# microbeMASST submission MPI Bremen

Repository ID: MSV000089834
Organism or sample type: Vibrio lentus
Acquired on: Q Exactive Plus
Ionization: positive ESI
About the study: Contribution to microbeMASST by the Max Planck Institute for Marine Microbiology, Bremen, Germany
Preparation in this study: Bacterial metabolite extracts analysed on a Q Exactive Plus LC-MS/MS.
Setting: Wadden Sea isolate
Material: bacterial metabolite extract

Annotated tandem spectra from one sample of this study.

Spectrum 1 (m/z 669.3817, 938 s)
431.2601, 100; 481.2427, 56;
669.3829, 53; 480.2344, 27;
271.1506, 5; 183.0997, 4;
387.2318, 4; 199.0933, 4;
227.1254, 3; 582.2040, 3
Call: No annotation.

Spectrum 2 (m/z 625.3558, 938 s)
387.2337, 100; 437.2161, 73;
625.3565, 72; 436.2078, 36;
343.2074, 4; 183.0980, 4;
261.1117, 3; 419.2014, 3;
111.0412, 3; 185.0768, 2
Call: No annotation.

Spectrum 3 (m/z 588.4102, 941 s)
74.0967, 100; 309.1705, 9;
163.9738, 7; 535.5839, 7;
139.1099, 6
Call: No annotation.

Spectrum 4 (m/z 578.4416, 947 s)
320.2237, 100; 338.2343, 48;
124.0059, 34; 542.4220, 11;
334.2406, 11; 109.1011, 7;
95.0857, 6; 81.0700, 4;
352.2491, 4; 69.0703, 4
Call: Ion C31H64NO6S+, likely [M+H]+ of C31H63NO6S; structure open. Class: Fatty Acyls. Estimated probability 0.99.
Structure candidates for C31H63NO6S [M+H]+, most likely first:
  CCCCCCCCCCCCCC(O)C(=O)NC(CS(=O)(=O)O)C(O)CCCCCCCCCCCCC (0.12)
  CC(C)CCCCCCCCCCC(O)C(=O)NC(CS(=O)(=O)O)C(O)CCCCCCCCCCC(C)C (in silico) (0.08)
  something else (0.80)
Assigned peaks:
  542.4220 C31H60NO4S+ loss of 2 H2O
  338.2343 C16H36NO4S+
  334.2406 C17H36NO3S+
  320.2237 C16H34NO3S+
  124.0059 C2H6NO3S+
  109.1011 C8H13+
  95.0857 C7H11+
  81.0700 C6H9+

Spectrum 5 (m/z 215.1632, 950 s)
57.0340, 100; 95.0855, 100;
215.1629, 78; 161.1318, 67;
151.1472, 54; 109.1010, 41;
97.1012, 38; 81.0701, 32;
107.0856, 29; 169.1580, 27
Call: Ion C12H23O3+, likely [M+H]+ of C12H22O3; structure open. Estimated probability 0.85.
Assigned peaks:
  215.1629 precursor
  169.1580 C11H21O+ loss of CH2O2
  161.1318 C12H17+ loss of 3 H2O
  151.1472 C11H19+ loss of CH2O2 + H2O
  109.1010 C8H13+
  107.0856 C8H11+
  97.1012 C7H13+
  95.0855 C7H11+
  81.0701 C6H9+
  57.0340 C3H5O+

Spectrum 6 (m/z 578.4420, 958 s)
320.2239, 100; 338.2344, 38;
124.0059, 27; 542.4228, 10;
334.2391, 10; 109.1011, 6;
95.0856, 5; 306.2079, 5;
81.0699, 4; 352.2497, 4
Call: Ion C31H64NO6S+, likely [M+H]+ of C31H63NO6S; structure open. Estimated probability 0.99.
Structure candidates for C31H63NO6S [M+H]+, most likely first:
  CCCCCCCCCCCCCC(O)C(=O)NC(CS(=O)(=O)O)C(O)CCCCCCCCCCCCC (0.12)
  CC(C)CCCCCCCCCCC(O)C(=O)NC(CS(=O)(=O)O)C(O)CCCCCCCCCCC(C)C (in silico) (0.08)
  something else (0.80)
Assigned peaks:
  542.4228 C31H60NO4S+ loss of 2 H2O
  338.2344 C16H36NO4S+
  320.2239 C16H34NO3S+
  124.0059 C2H6NO3S+
  109.1011 C8H13+
  95.0856 C7H11+
  81.0699 C6H9+

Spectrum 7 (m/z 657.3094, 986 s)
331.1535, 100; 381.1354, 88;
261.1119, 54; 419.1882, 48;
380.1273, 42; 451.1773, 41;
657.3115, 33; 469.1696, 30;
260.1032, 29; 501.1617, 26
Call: Unassigned.

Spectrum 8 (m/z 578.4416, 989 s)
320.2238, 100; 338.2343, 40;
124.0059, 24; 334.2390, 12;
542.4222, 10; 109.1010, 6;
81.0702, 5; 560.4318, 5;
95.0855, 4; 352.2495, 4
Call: Ion C31H64NO6S+, likely [M+H]+ of C31H63NO6S; structure open. Class: Fatty Acyls. Estimated probability 0.99.
Structure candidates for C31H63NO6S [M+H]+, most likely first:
  CCCCCCCCCCCCCC(O)C(=O)NC(CS(=O)(=O)O)C(O)CCCCCCCCCCCCC (0.12)
  CC(C)CCCCCCCCCCC(O)C(=O)NC(CS(=O)(=O)O)C(O)CCCCCCCCCCC(C)C (in silico) (0.08)
  something else (0.80)
Assigned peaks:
  560.4318 C31H62NO5S+ loss of H2O
  542.4222 C31H60NO4S+ loss of 2 H2O
  338.2343 C16H36NO4S+
  320.2238 C16H34NO3S+
  124.0059 C2H6NO3S+
  109.1010 C8H13+
  95.0855 C7H11+
  81.0702 C6H9+

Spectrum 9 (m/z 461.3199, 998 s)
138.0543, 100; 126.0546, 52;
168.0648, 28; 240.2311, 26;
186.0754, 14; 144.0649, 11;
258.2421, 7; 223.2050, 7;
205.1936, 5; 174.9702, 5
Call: Ion C23H45N2O7+, likely [M+H]+ of C23H44N2O7; structure open. Estimated probability 0.96.
Assigned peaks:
  258.2421 C15H32NO2+
  240.2311 C15H30NO+
  223.2050 C15H27O+
  186.0754 C8H12NO4+
  168.0648 C8H10NO3+
  144.0649 C6H10NO3+
  138.0543 C7H8NO2+
  126.0546 C6H8NO2+

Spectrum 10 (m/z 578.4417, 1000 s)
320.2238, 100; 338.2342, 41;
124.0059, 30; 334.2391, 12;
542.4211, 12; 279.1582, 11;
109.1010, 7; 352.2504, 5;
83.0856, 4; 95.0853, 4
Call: Ion C31H64NO6S+, likely [M+H]+ of C31H63NO6S; structure open. Class: Fatty Acyls. Estimated probability 0.99.
Structure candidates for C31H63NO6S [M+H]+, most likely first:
  CCCCCCCCCCCCCC(O)C(=O)NC(CS(=O)(=O)O)C(O)CCCCCCCCCCCCC (0.12)
  CC(C)CCCCCCCCCCC(O)C(=O)NC(CS(=O)(=O)O)C(O)CCCCCCCCCCC(C)C (in silico) (0.08)
  something else (0.80)
Assigned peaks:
  542.4211 C31H60NO4S+ loss of 2 H2O
  352.2504 C17H38NO4S+
  338.2342 C16H36NO4S+
  320.2238 C16H34NO3S+
  279.1582 C16H23O4+
  124.0059 C2H6NO3S+
  109.1010 C8H13+
  95.0853 C7H11+
  83.0856 C6H11+

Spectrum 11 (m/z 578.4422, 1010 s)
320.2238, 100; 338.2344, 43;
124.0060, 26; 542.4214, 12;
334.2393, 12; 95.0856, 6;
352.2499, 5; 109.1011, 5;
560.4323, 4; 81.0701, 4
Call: Ion C31H64NO6S+, likely [M+H]+ of C31H63NO6S; structure open. Class: Fatty Acyls. Estimated probability 0.99.
Structure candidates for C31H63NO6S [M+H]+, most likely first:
  CCCCCCCCCCCCCC(O)C(=O)NC(CS(=O)(=O)O)C(O)CCCCCCCCCCCCC (0.12)
  CC(C)CCCCCCCCCCC(O)C(=O)NC(CS(=O)(=O)O)C(O)CCCCCCCCCCC(C)C (in silico) (0.08)
  something else (0.80)
Assigned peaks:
  560.4323 C31H62NO5S+ loss of H2O
  542.4214 C31H60NO4S+ loss of 2 H2O
  352.2499 C17H38NO4S+
  338.2344 C16H36NO4S+
  334.2393 C17H36NO3S+
  320.2238 C16H34NO3S+
  124.0060 C2H6NO3S+
  109.1011 C8H13+
  95.0856 C7H11+
  81.0701 C6H9+

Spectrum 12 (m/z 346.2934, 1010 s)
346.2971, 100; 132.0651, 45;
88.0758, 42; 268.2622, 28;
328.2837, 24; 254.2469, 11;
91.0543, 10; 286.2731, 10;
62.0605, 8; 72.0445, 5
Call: Not annotated.

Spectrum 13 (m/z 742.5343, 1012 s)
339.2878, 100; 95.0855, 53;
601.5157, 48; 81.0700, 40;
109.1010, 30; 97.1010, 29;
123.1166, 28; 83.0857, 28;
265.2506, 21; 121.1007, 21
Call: Lipid: PE 36:3 (C41H76NO8P, [M+H]+).
Assigned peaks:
  339.2878 C21H39O3+
  123.1166 C9H15+
  121.1007 C9H13+
  109.1010 C8H13+
  97.1010 C7H13+
  95.0855 C7H11+
  83.0857 C6H11+
  81.0700 C6H9+

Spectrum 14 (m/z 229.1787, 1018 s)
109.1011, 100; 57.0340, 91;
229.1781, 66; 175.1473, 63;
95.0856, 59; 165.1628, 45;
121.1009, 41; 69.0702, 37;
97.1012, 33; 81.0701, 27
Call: Ion C13H25O3+, likely [M+H]+ of C13H24O3; structure open. Estimated probability 0.85.
Structure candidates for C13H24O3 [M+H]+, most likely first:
  12-keto tridecanoic acid, CC(=O)CCCCCCCCCCC(=O)O (0.15)
  something else (0.85)
Assigned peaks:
  229.1781 precursor
  175.1473 C13H19+ loss of 3 H2O
  165.1628 C12H21+ loss of CH2O2 + H2O
  121.1009 C9H13+
  109.1011 C8H13+
  97.1012 C7H13+
  95.0856 C7H11+
  81.0701 C6H9+
  69.0702 C5H9+
  57.0340 C3H5O+

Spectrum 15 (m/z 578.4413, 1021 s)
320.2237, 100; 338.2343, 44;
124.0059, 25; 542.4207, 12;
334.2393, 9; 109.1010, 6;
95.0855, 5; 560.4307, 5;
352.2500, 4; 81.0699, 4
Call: Ion C31H64NO6S+, likely [M+H]+ of C31H63NO6S; structure open. Class: Fatty Acyls. Estimated probability 0.99.
Structure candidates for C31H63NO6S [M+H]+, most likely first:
  CCCCCCCCCCCCCC(O)C(=O)NC(CS(=O)(=O)O)C(O)CCCCCCCCCCCCC (0.12)
  CC(C)CCCCCCCCCCC(O)C(=O)NC(CS(=O)(=O)O)C(O)CCCCCCCCCCC(C)C (in silico) (0.08)
  something else (0.80)
Assigned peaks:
  338.2343 C16H36NO4S+
  334.2393 C17H36NO3S+
  320.2237 C16H34NO3S+
  124.0059 C2H6NO3S+
  109.1010 C8H13+
  95.0855 C7H11+

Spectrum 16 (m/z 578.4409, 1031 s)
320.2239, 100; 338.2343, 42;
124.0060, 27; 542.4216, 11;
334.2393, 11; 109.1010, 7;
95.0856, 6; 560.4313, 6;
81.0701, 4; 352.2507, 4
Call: Ion C31H64NO6S+, likely [M+H]+ of C31H63NO6S; structure open. Class: Fatty Acyls. Estimated probability 0.99.
Structure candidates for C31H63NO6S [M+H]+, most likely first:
  CCCCCCCCCCCCCC(O)C(=O)NC(CS(=O)(=O)O)C(O)CCCCCCCCCCCCC (0.12)
  CC(C)CCCCCCCCCCC(O)C(=O)NC(CS(=O)(=O)O)C(O)CCCCCCCCCCC(C)C (in silico) (0.08)
  something else (0.80)
Assigned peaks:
  542.4216 C31H60NO4S+ loss of 2 H2O
  338.2343 C16H36NO4S+
  334.2393 C17H36NO3S+
  320.2239 C16H34NO3S+
  124.0060 C2H6NO3S+
  109.1010 C8H13+
  95.0856 C7H11+

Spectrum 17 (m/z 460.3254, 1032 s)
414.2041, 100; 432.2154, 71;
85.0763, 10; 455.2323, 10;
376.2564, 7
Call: No annotation.

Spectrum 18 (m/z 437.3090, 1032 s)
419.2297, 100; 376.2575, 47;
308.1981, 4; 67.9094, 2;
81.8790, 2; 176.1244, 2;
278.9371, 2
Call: No confident match or formula.

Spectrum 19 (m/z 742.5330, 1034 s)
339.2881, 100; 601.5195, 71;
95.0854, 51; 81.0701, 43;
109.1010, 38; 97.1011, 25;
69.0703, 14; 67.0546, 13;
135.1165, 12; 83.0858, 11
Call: Fragments are those of a phosphatidylethanolamine. Mass fits PE 36:3, C41H76NO8P, as [M+H]+.
Assigned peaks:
  601.5195 C39H69O4+
  339.2881 C21H39O3+
  135.1165 C10H15+
  109.1010 C8H13+
  97.1011 C7H13+
  95.0854 C7H11+
  83.0858 C6H11+
  81.0701 C6H9+
  69.0703 C5H9+
  67.0546 C5H7+

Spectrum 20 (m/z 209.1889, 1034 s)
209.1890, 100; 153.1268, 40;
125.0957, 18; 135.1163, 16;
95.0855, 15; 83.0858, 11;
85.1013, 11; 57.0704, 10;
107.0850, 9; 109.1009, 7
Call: Ion formula C14H25O+; adduct and structure open. Estimated probability 1.00.
Structure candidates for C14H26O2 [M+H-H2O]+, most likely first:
  2,4,7,9-Tetramethyl-5-decyne-4,7-diol, CC(C)CC(C)(O)C#CC(C)(O)CC(C)C (0.30)
  something else (0.70)
Assigned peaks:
  209.1890 precursor
  153.1268 C10H17O+ loss of C4H8
  135.1163 C10H15+ loss of C4H10O
  125.0957 C8H13O+ loss of C6H12
  109.1009 C8H13+
  107.0850 C8H11+
  95.0855 C7H11+
  85.1013 C6H13+
  83.0858 C6H11+
  57.0704 C4H9+

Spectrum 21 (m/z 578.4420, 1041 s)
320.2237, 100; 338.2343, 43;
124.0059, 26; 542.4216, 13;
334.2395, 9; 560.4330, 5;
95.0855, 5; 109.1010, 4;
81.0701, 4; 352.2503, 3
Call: Ion C31H64NO6S+, likely [M+H]+ of C31H63NO6S; structure open. Class: Fatty Acyls. Estimated probability 0.99.
Structure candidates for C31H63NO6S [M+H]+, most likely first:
  CCCCCCCCCCCCCC(O)C(=O)NC(CS(=O)(=O)O)C(O)CCCCCCCCCCCCC (0.12)
  CC(C)CCCCCCCCCCC(O)C(=O)NC(CS(=O)(=O)O)C(O)CCCCCCCCCCC(C)C (in silico) (0.08)
  something else (0.80)
Assigned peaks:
  560.4330 C31H62NO5S+ loss of H2O
  542.4216 C31H60NO4S+ loss of 2 H2O
  338.2343 C16H36NO4S+
  334.2395 C17H36NO3S+
  320.2237 C16H34NO3S+
  124.0059 C2H6NO3S+
  109.1010 C8H13+
  95.0855 C7H11+

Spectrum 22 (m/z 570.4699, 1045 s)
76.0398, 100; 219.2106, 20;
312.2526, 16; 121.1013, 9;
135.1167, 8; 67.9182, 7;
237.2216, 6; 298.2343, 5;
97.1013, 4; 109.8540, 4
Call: Ion formula C33H64NO6+; adduct and structure open. Class: Carboxylic acids and derivatives. Estimated probability 0.94.
Assigned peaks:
  312.2526 C18H34NO3+
  237.2216 C16H29O+
  219.2106 C16H27+
  135.1167 C10H15+
  121.1013 C9H13+
  97.1013 C7H13+
  76.0398 C2H6NO2+

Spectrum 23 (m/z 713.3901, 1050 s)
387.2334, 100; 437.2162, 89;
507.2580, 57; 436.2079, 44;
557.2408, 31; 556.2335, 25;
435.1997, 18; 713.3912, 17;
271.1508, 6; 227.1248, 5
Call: Unassigned.

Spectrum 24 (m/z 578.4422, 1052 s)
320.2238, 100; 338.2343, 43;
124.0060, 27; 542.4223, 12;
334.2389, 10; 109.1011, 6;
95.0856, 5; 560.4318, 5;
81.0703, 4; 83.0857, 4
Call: Ion C31H64NO6S+, likely [M+H]+ of C31H63NO6S; structure open. Estimated probability 0.99.
Structure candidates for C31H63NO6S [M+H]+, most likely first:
  CCCCCCCCCCCCCC(O)C(=O)NC(CS(=O)(=O)O)C(O)CCCCCCCCCCCCC (0.12)
  CC(C)CCCCCCCCCCC(O)C(=O)NC(CS(=O)(=O)O)C(O)CCCCCCCCCCC(C)C (in silico) (0.08)
  something else (0.80)
Assigned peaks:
  560.4318 C31H62NO5S+ loss of H2O
  542.4223 C31H60NO4S+ loss of 2 H2O
  338.2343 C16H36NO4S+
  320.2238 C16H34NO3S+
  124.0060 C2H6NO3S+
  109.1011 C8H13+
  95.0856 C7H11+

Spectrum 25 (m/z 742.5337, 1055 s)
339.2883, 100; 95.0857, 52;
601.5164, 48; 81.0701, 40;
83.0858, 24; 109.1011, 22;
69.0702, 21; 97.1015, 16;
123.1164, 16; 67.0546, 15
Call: Fragments are those of a phosphatidylethanolamine. Mass fits PE 36:3, C41H76NO8P, as [M+H]+. Sum composition; the individual chains are not resolved.
Assigned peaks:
  601.5164 C39H69O4+
  339.2883 C21H39O3+
  123.1164 C9H15+
  109.1011 C8H13+
  97.1015 C7H13+
  95.0857 C7H11+
  83.0858 C6H11+
  81.0701 C6H9+
  69.0702 C5H9+
  67.0546 C5H7+

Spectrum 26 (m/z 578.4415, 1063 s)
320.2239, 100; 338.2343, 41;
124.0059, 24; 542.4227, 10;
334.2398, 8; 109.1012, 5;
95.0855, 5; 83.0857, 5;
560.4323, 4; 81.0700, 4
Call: Ion C31H64NO6S+, likely [M+H]+ of C31H63NO6S; structure open. Estimated probability 0.99.
Structure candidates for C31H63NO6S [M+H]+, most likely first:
  CCCCCCCCCCCCCC(O)C(=O)NC(CS(=O)(=O)O)C(O)CCCCCCCCCCCCC (0.12)
  CC(C)CCCCCCCCCCC(O)C(=O)NC(CS(=O)(=O)O)C(O)CCCCCCCCCCC(C)C (in silico) (0.08)
  something else (0.80)
Assigned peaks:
  560.4323 C31H62NO5S+ loss of H2O
  542.4227 C31H60NO4S+ loss of 2 H2O
  338.2343 C16H36NO4S+
  334.2398 C17H36NO3S+
  320.2239 C16H34NO3S+
  124.0059 C2H6NO3S+
  109.1012 C8H13+
  95.0855 C7H11+
  83.0857 C6H11+
  81.0700 C6H9+

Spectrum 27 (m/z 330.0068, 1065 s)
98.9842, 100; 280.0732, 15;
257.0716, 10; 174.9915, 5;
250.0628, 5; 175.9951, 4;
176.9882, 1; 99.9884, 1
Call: Not annotated.

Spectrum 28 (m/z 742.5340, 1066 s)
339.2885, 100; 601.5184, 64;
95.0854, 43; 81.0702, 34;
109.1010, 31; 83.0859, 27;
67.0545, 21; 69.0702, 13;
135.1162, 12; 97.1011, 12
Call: [M+H]+ of PE 36:3, C41H76NO8P (rule-based lipid annotation).
Assigned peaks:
  601.5184 C39H69O4+
  339.2885 C21H39O3+
  135.1162 C10H15+
  109.1010 C8H13+
  97.1011 C7H13+
  95.0854 C7H11+
  83.0859 C6H11+
  81.0702 C6H9+
  69.0702 C5H9+
  67.0545 C5H7+

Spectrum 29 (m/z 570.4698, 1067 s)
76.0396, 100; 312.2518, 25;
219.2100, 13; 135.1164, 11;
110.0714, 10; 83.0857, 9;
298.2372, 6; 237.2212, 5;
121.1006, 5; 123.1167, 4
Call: Ion formula C33H64NO6+; adduct and structure open. Class: Carboxylic acids and derivatives. Estimated probability 0.94.
Assigned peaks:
  312.2518 C18H34NO3+
  298.2372 C17H32NO3+
  237.2212 C16H29O+
  219.2100 C16H27+
  135.1164 C10H15+
  123.1167 C9H15+
  121.1006 C9H13+
  83.0857 C6H11+
  76.0396 C2H6NO2+

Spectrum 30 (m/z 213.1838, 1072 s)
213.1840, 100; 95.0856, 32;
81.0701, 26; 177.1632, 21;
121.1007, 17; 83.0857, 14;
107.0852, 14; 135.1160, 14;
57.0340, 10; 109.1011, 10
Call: Ion C13H25O2+, likely [M+H]+ of C13H24O2; structure open. Estimated probability 0.92.
Assigned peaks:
  213.1840 precursor
  177.1632 C13H21+ loss of 2 H2O
  135.1160 C10H15+ loss of C3H10O2
  109.1011 C8H13+
  107.0852 C8H11+
  95.0856 C7H11+
  83.0857 C6H11+
  81.0701 C6H9+
  57.0340 C3H5O+

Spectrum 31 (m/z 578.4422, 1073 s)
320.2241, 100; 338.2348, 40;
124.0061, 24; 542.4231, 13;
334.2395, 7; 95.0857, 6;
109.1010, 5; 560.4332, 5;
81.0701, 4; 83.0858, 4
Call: Ion C31H64NO6S+, likely [M+H]+ of C31H63NO6S; structure open. Estimated probability 0.99.
Structure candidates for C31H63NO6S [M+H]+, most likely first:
  CCCCCCCCCCCCCC(O)C(=O)NC(CS(=O)(=O)O)C(O)CCCCCCCCCCCCC (0.12)
  CC(C)CCCCCCCCCCC(O)C(=O)NC(CS(=O)(=O)O)C(O)CCCCCCCCCCC(C)C (in silico) (0.08)
  something else (0.80)
Assigned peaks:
  560.4332 C31H62NO5S+ loss of H2O
  542.4231 C31H60NO4S+ loss of 2 H2O
  338.2348 C16H36NO4S+
  334.2395 C17H36NO3S+
  320.2241 C16H34NO3S+
  124.0061 C2H6NO3S+
  109.1010 C8H13+
  95.0857 C7H11+
  81.0701 C6H9+

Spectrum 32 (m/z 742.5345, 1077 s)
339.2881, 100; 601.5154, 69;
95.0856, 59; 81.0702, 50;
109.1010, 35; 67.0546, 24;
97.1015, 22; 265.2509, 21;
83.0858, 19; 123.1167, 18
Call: phosphatidylethanolamine; PE 36:3; C41H76NO8P; [M+H]+.
Assigned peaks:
  339.2881 C21H39O3+
  123.1167 C9H15+
  109.1010 C8H13+
  97.1015 C7H13+
  95.0856 C7H11+
  83.0858 C6H11+
  81.0702 C6H9+
  67.0546 C5H7+

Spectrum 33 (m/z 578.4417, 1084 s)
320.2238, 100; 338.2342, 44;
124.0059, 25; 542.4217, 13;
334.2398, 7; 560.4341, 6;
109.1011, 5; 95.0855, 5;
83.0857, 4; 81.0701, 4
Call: Ion C31H64NO6S+, likely [M+H]+ of C31H63NO6S; structure open. Class: Fatty Acyls. Estimated probability 0.99.
Structure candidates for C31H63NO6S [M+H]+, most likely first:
  CCCCCCCCCCCCCC(O)C(=O)NC(CS(=O)(=O)O)C(O)CCCCCCCCCCCCC (0.12)
  CC(C)CCCCCCCCCCC(O)C(=O)NC(CS(=O)(=O)O)C(O)CCCCCCCCCCC(C)C (in silico) (0.08)
  something else (0.80)
Assigned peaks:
  560.4341 C31H62NO5S+ loss of H2O
  542.4217 C31H60NO4S+ loss of 2 H2O
  338.2342 C16H36NO4S+
  334.2398 C17H36NO3S+
  320.2238 C16H34NO3S+
  124.0059 C2H6NO3S+
  109.1011 C8H13+
  95.0855 C7H11+

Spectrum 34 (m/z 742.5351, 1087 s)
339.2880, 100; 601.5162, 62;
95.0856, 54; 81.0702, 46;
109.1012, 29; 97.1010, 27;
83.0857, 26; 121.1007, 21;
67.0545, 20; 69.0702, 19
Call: PE 36:3, C41H76NO8P, [M+H]+; phosphatidylethanolamine by its class-specific fragments.
Assigned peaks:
  601.5162 C39H69O4+
  339.2880 C21H39O3+
  121.1007 C9H13+
  109.1012 C8H13+
  97.1010 C7H13+
  95.0856 C7H11+
  83.0857 C6H11+
  81.0702 C6H9+
  69.0702 C5H9+
  67.0545 C5H7+

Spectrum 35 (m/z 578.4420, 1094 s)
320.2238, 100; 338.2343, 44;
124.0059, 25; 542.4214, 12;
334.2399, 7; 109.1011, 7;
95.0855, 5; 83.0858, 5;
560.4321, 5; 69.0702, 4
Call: Ion C31H64NO6S+, likely [M+H]+ of C31H63NO6S; structure open. Class: Fatty Acyls. Estimated probability 0.99.
Structure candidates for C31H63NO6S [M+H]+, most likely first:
  CCCCCCCCCCCCCC(O)C(=O)NC(CS(=O)(=O)O)C(O)CCCCCCCCCCCCC (0.12)
  CC(C)CCCCCCCCCCC(O)C(=O)NC(CS(=O)(=O)O)C(O)CCCCCCCCCCC(C)C (in silico) (0.08)
  something else (0.80)
Assigned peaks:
  560.4321 C31H62NO5S+ loss of H2O
  542.4214 C31H60NO4S+ loss of 2 H2O
  338.2343 C16H36NO4S+
  334.2399 C17H36NO3S+
  320.2238 C16H34NO3S+
  124.0059 C2H6NO3S+
  109.1011 C8H13+
  95.0855 C7H11+
  83.0858 C6H11+
  69.0702 C5H9+

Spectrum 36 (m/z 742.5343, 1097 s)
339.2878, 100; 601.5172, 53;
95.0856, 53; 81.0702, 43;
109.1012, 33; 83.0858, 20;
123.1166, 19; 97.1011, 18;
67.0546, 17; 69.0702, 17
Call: Fragments are those of a phosphatidylethanolamine. Mass fits PE 36:3, C41H76NO8P, as [M+H]+.
Assigned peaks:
  601.5172 C39H69O4+
  339.2878 C21H39O3+
  123.1166 C9H15+
  109.1012 C8H13+
  97.1011 C7H13+
  95.0856 C7H11+
  83.0858 C6H11+
  81.0702 C6H9+
  69.0702 C5H9+
  67.0546 C5H7+

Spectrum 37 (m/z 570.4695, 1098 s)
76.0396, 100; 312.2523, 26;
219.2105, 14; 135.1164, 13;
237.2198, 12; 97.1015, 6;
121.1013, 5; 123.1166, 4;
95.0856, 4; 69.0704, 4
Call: Ion formula C33H64NO6+; adduct and structure open. Class: Carboxylic acids and derivatives. Estimated probability 0.94.
Assigned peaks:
  312.2523 C18H34NO3+
  219.2105 C16H27+
  135.1164 C10H15+
  123.1166 C9H15+
  121.1013 C9H13+
  97.1015 C7H13+
  95.0856 C7H11+
  76.0396 C2H6NO2+

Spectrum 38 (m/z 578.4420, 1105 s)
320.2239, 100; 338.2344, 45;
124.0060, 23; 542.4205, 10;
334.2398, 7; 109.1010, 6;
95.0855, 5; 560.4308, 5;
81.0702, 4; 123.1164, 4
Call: Ion C31H64NO6S+, likely [M+H]+ of C31H63NO6S; structure open. Class: Fatty Acyls. Estimated probability 0.99.
Structure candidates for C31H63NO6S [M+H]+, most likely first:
  CCCCCCCCCCCCCC(O)C(=O)NC(CS(=O)(=O)O)C(O)CCCCCCCCCCCCC (0.12)
  CC(C)CCCCCCCCCCC(O)C(=O)NC(CS(=O)(=O)O)C(O)CCCCCCCCCCC(C)C (in silico) (0.08)
  something else (0.80)
Assigned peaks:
  338.2344 C16H36NO4S+
  334.2398 C17H36NO3S+
  320.2239 C16H34NO3S+
  124.0060 C2H6NO3S+
  123.1164 C9H15+
  109.1010 C8H13+
  95.0855 C7H11+
  81.0702 C6H9+
